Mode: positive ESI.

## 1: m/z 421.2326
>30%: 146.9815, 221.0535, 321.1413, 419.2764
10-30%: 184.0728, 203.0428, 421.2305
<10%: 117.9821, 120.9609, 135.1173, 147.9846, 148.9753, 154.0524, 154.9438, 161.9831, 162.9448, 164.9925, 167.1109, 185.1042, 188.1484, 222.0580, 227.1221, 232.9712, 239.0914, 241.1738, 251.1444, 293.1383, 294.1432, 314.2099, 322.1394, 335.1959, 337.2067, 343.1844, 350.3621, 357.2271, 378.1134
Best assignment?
Formula C18H39O7P, ion [M+Na]+. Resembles Tri(butoxyethyl)phosphate (CCCCOCCOP(=O)(OCCOCCCC)OCCOCCCC) but not peak for peak; possibly an isomer. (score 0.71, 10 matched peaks). Retention time: 6.8 min.
Assigned peaks: 146.9815 = C2H5NaO4P+ | 203.0428 = C6H13NaO4P+ | 221.0535 = C6H15NaO5P+ | 321.1413 = C12H27NaO6P+ | 421.2305 = C18H39NaO7P+ (precursor)

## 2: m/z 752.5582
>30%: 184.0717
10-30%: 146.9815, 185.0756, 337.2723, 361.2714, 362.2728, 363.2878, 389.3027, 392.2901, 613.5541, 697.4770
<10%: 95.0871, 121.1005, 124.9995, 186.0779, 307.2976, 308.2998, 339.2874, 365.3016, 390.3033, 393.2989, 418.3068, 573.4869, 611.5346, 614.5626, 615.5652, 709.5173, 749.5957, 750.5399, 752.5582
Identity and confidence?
The ion is C43H79NO7P+. Retention time: 8.7 min.
Assigned peaks: 124.9995 = C2H6O4P+ | 307.2976 = C21H39O+ | 337.2723 = C21H37O3+ | 339.2874 = C21H39O3+ | 361.2714 = C23H37O3+ | 363.2878 = C23H39O3+ | 389.3027 = C25H41O3+ | 392.2901 = C20H43NO4P+ | 573.4869 = C37H65O4+ | 613.5541 = C41H73O3+ | 752.5582 = C43H79NO7P+ (precursor)

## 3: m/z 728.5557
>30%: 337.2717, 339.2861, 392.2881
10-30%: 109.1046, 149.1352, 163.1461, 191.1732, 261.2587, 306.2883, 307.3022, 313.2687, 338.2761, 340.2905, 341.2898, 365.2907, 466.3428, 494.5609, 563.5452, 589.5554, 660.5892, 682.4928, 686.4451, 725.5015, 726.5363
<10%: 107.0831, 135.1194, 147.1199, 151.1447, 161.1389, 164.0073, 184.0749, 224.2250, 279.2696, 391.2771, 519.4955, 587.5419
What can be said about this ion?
The ion is C41H79NO7P+. Likely class: Glycerophospholipids. Retention time: 12.4 min.
Assigned peaks: 337.2717 = C21H37O3+ | 339.2861 = C21H39O3+ | 392.2881 = C20H43NO4P+ | 466.3428 = C27H49NO3P+ | 494.5609 = C34H72N+ | 589.5554 = C39H73O3+ | 682.4928 = C39H71O7P+•

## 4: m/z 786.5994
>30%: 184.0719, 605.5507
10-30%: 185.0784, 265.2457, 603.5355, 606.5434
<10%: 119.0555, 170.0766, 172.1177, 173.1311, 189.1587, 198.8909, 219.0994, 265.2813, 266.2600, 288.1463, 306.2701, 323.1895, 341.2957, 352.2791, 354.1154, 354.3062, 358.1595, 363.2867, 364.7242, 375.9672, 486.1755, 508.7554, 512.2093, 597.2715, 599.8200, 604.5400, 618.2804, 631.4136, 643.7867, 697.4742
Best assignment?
phosphatidylcholine; PC 36:2; C44H84NO8P; [M+H]+. Retention time: 5.6 min.
Assigned peaks: 173.1311 = C13H17+ | 219.0994 = C13H15O3+ | 363.2867 = C23H39O3+ | 606.5434 = C38H72NO4+

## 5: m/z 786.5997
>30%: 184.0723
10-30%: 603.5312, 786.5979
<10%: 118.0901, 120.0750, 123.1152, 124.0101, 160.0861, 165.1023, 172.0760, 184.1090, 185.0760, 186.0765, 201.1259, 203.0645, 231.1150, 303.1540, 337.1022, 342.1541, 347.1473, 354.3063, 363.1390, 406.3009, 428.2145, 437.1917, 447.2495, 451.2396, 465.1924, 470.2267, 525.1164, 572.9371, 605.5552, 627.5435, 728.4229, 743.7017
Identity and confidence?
Fragments are those of a phosphatidylcholine. Mass fits PC 36:2, C44H84NO8P, as [M+H]+. Retention time: 4.9 min.
Assigned peaks: 303.1540 = C11H28O7P+ | 447.2495 = C22H40O7P+ | 603.5312 = C39H71O4+ | 627.5435 = C38H76O4P+ | 786.5979 = C44H85NO8P+ (precursor)

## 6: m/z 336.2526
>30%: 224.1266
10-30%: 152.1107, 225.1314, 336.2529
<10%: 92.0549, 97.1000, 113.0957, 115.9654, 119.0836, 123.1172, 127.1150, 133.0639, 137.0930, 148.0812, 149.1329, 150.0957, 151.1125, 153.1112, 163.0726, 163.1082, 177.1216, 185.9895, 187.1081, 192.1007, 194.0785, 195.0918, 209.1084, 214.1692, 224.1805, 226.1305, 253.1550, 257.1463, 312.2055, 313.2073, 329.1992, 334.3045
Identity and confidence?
The ion is C20H34NO3+. Retention time: 7.5 min.
Assigned peaks: 97.1000 = C7H13+ | 113.0957 = C7H13O+ | 123.1172 = C9H15+ | 133.0639 = C9H9O+ | 149.1329 = C11H17+ | 192.1007 = C11H14NO2+ | 224.1266 = C12H18NO3+ | 336.2529 = C20H34NO3+ (precursor)

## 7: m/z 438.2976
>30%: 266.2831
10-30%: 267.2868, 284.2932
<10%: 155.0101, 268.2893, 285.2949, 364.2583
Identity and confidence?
Ion C21H45NO6P+, likely [M+H]+ of C21H44NO6P; structure open. Retention time: 6.7 min.
Assigned peaks: 155.0101 = C3H8O5P+ | 266.2831 = C18H36N+ | 284.2932 = C18H38NO+ | 364.2583 = C18H39NO4P+ loss of C3H6O2

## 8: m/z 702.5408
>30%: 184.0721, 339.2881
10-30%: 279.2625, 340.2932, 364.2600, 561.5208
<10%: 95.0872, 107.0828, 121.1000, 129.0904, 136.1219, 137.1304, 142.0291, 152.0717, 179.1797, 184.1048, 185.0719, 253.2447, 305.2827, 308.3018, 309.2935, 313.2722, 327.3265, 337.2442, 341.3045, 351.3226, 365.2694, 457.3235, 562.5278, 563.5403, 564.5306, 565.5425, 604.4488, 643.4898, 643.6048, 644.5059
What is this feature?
The ion is C39H77NO7P+. Likely class: Glycerophospholipids. Retention time: 10.7 min.
Assigned peaks: 121.1000 = C9H13+ | 179.1797 = C13H23+ | 305.2827 = C21H37O+ | 313.2722 = C19H37O3+ | 339.2881 = C21H39O3+ | 341.3045 = C21H41O3+ | 351.3226 = C23H43O2+ | 561.5208 = C37H69O3+ | 562.5278 = C33H73NO3P+ | 563.5403 = C37H71O3+ | 564.5306 = C36H70NO3+

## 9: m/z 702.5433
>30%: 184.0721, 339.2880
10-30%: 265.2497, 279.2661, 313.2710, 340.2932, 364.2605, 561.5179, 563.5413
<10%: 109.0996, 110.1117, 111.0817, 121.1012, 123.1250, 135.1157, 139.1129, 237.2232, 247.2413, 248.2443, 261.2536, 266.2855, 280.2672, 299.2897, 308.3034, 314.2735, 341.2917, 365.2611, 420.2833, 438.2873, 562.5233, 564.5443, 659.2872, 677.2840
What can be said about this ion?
The ion is C39H77NO7P+. Retention time: 7.7 min.
Assigned peaks: 121.1012 = C9H13+ | 135.1157 = C10H15+ | 247.2413 = C18H31+ | 265.2497 = C18H33O+ | 279.2661 = C19H35O+ | 313.2710 = C19H37O3+ | 339.2880 = C21H39O3+ | 420.2833 = C21H43NO5P+ | 561.5179 = C37H69O3+ | 563.5413 = C37H71O3+

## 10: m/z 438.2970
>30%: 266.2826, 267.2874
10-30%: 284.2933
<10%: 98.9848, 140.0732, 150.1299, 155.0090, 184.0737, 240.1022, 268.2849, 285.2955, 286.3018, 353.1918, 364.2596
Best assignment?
Ion C21H45NO6P+, likely [M+H]+ of C21H44NO6P; structure open. Retention time: 6.7 min.
Assigned peaks: 98.9848 = H4O4P+ | 266.2826 = C18H36N+ | 284.2933 = C18H38NO+ | 364.2596 = C18H39NO4P+ loss of C3H6O2

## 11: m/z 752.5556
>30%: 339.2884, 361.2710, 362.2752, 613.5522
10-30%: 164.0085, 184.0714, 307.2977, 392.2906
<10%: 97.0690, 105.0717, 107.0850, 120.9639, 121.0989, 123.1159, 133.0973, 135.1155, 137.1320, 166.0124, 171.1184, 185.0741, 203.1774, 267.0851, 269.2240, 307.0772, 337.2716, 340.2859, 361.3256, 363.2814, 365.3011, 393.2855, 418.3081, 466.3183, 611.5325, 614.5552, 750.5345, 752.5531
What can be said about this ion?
The ion is C43H79NO7P+. Retention time: 10.9 min.
Assigned peaks: 107.0850 = C8H11+ | 123.1159 = C9H15+ | 135.1155 = C10H15+ | 137.1320 = C10H17+ | 166.0124 = C7H4NO4+ | 203.1774 = C15H23+ | 269.2240 = C20H29+ | 307.2977 = C21H39O+ | 337.2716 = C21H37O3+ | 339.2884 = C21H39O3+ | 361.2710 = C23H37O3+ | 365.3011 = C23H41O3+ | 418.3081 = C22H45NO4P+ | 613.5522 = C41H73O3+ | 752.5531 = C43H79NO7P+ (precursor)

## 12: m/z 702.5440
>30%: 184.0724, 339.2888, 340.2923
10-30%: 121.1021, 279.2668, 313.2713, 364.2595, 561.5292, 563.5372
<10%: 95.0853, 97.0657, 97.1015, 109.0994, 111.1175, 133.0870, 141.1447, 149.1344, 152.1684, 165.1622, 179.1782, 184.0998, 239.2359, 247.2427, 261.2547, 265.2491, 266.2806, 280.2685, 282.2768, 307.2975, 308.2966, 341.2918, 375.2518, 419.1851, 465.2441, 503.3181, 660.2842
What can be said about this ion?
The ion is C39H77NO7P+. Retention time: 7.2 min.
Assigned peaks: 95.0853 = C7H11+ | 97.1015 = C7H13+ | 111.1175 = C8H15+ | 247.2427 = C18H31+ | 279.2668 = C19H35O+ | 282.2768 = C18H36NO+ | 307.2975 = C21H39O+ | 313.2713 = C19H37O3+ | 339.2888 = C21H39O3+ | 375.2518 = C23H35O4+ | 563.5372 = C37H71O3+

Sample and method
Organism or sample type: Homo sapiens
Acquired on: maXis
Sample: treatment: culture in medium at set pH; clinical group: cystic fibrosis; material: cystic fibrosis sputum; dose: pH 5.5
Dataset: WinCF pH Experiment Dec 2015
MassIVE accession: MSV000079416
